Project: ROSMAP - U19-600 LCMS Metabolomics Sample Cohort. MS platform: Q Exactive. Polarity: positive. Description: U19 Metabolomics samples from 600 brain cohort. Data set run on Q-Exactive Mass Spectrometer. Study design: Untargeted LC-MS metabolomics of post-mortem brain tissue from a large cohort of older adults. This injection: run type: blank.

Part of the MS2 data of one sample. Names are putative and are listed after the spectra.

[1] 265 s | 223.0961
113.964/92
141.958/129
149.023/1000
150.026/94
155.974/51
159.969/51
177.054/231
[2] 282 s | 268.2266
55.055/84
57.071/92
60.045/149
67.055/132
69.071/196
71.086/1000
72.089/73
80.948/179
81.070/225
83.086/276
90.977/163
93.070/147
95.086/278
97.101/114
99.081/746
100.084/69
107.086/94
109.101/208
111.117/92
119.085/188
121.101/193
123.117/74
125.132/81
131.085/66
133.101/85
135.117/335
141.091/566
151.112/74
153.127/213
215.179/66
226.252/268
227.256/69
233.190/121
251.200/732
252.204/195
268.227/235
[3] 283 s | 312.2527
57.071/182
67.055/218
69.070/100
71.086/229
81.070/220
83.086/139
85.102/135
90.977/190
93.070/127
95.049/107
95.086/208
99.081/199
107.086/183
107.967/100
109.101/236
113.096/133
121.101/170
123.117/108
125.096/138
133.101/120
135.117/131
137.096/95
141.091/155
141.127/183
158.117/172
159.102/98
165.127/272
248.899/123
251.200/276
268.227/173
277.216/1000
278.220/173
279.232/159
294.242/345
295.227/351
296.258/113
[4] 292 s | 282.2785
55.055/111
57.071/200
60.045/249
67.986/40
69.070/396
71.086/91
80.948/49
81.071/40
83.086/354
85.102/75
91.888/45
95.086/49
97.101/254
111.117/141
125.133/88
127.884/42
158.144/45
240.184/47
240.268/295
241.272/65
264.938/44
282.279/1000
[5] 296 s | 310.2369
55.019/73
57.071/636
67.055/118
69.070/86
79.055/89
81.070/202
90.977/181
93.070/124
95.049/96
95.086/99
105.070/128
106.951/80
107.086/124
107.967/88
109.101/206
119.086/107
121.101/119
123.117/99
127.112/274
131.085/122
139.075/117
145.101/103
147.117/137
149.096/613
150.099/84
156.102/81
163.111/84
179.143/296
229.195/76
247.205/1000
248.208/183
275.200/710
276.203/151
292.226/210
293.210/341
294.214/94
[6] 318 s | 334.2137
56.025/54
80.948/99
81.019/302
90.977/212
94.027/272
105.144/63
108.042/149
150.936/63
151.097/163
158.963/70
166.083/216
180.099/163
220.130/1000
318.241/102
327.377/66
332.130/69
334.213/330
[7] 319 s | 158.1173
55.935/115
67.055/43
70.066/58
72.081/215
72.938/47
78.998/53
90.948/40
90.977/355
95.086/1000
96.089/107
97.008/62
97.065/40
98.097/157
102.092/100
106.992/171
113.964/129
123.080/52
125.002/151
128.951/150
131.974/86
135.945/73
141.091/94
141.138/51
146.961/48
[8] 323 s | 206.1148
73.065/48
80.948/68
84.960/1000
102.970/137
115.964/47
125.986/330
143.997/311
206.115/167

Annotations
1 (223.0961): Best structure, with high confidence: Diethyl phthalate, CCOC(=O)c1ccccc1C(=O)OCC (C12H14O4, [M+H]+).
Possible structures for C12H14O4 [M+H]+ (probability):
- Diethyl phthalate, CCOC(=O)c1ccccc1C(=O)OCC (0.93)
- none of these (0.07)
Peak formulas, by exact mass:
- 149.023 = C8H5O3+ (loss of C4H10O)
- 177.054 = C10H9O3+ (loss of C2H6O)
2 (268.2266): The ion is C16H30NO2+.
Peak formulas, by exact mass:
- 55.055 = C4H7+
- 57.071 = C4H9+
- 60.045 = C2H6NO+
- 67.055 = C5H7+
- 69.071 = C5H9+
- 71.086 = C5H11+
- 81.070 = C6H9+
- 83.086 = C6H11+
- 93.070 = C7H9+
- 95.086 = C7H11+
- 97.101 = C7H13+
- 99.081 = C6H11O+
- 107.086 = C8H11+
- 109.101 = C8H13+
- 111.117 = C8H15+
- 119.085 = C9H11+
- 121.101 = C9H13+
- 123.117 = C9H15+
- 125.132 = C9H17+
- 131.085 = C10H11+
- 133.101 = C10H13+
- 135.117 = C10H15+
- 141.091 = C8H13O2+
- 151.112 = C10H15O+
- 153.127 = C10H17O+
- 215.179 = C16H23+ (loss of 2 H2O + NH3)
- 233.190 = C16H25O+ (loss of H2O + NH3)
- 251.200 = C16H27O2+ (loss of NH3)
- 268.227 = precursor
3 (312.2527): The ion is C18H34NO3+.
Peak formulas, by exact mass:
- 57.071 = C4H9+
- 67.055 = C5H7+
- 69.070 = C5H9+
- 71.086 = C5H11+
- 81.070 = C6H9+
- 83.086 = C6H11+
- 85.102 = C6H13+
- 93.070 = C7H9+
- 95.049 = C6H7O+
- 95.086 = C7H11+
- 99.081 = C6H11O+
- 107.086 = C8H11+
- 109.101 = C8H13+
- 113.096 = C7H13O+
- 121.101 = C9H13+
- 123.117 = C9H15+
- 125.096 = C8H13O+
- 133.101 = C10H13+
- 135.117 = C10H15+
- 137.096 = C9H13O+
- 141.091 = C8H13O2+
- 141.127 = C9H17O+
- 158.117 = C8H16NO2+
- 159.102 = C8H15O3+
- 165.127 = C11H17O+
- 251.200 = C16H27O2+ (loss of C2H7NO)
- 268.227 = C16H30NO2+ (loss of C2H4O)
- 277.216 = C18H29O2+ (loss of H2O + NH3)
- 294.242 = C18H32NO2+ (loss of H2O)
- 295.227 = C18H31O3+ (loss of NH3)
4 (282.2785): The ion is C18H36NO+.
Possible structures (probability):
- N-[(E)-hexadec-2-enyl]acetamide, CCCCCCCCCCCCCC=CCNC(C)=O as [M+H]+ (0.26)
- N-[(2S,3R)-3-hydroxyhexadecan-2-yl]acetamide, CCCCCCCCCCCCCC(O)C(C)NC(C)=O as [M+H-H2O]+ (0.08)
- none of these (0.66)
Peak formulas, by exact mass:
- 55.055 = C4H7+
- 57.071 = C4H9+
- 60.045 = C2H6NO+
- 69.070 = C5H9+
- 71.086 = C5H11+
- 81.071 = C6H9+
- 83.086 = C6H11+
- 85.102 = C6H13+
- 95.086 = C7H11+
- 97.101 = C7H13+
- 111.117 = C8H15+
- 125.133 = C9H17+
- 240.268 = C16H34N+ (loss of C2H2O)
- 282.279 = precursor
5 (310.2369): The ion is C18H32NO3+.
Peak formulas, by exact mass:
- 55.019 = C3H3O+
- 57.071 = C4H9+
- 67.055 = C5H7+
- 69.070 = C5H9+
- 79.055 = C6H7+
- 81.070 = C6H9+
- 93.070 = C7H9+
- 95.049 = C6H7O+
- 95.086 = C7H11+
- 105.070 = C8H9+
- 107.086 = C8H11+
- 109.101 = C8H13+
- 119.086 = C9H11+
- 121.101 = C9H13+
- 123.117 = C9H15+
- 127.112 = C8H15O+
- 131.085 = C10H11+
- 139.075 = C8H11O2+
- 145.101 = C11H13+
- 147.117 = C11H15+
- 149.096 = C10H13O+
- 156.102 = C8H14NO2+
- 163.111 = C11H15O+
- 179.143 = C12H19O+
- 229.195 = C17H25+ (loss of CH7NO3)
- 247.205 = C17H27O+ (loss of CH5NO2)
- 275.200 = C18H27O2+ (loss of H2O + NH3)
6 (334.2137): Unassigned.
7 (158.1173): The ion is C8H16NO2+.
Peak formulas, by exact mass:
- 67.055 = C5H7+ (loss of C3H9NO2)
- 95.086 = C7H11+ (loss of CH5NO2)
- 97.065 = C6H9O+ (loss of C2H7NO)
- 123.080 = C8H11O+ (loss of H2O + NH3)
- 141.091 = C8H13O2+ (loss of NH3)
8 (206.1148): Unassigned.
